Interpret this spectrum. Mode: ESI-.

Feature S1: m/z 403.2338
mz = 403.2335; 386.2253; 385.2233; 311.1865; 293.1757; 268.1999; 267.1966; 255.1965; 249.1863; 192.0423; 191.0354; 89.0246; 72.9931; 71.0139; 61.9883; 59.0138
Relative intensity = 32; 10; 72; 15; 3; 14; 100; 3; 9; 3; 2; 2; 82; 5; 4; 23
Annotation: Best ion formula, uncertain: C20H35O8-. (p = 0.89). Collision energy 27.5.
Peaks:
  403.2335 C20H35O8- (precursor)
  385.2233 C20H33O7-
  311.1865 C17H27O5-
  267.1966 C16H27O3-
  249.1863 C16H25O2-
  72.9931 C2HO3-
  71.0139 C3H3O2-
  59.0138 C2H3O2-

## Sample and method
Species named by the depositors: Nephrolepis auriculata
Mass spectrometer: Q Exactive
Study: Reference metabolome of Nephrolepis auriculata, several tissues, redundant spectra removed
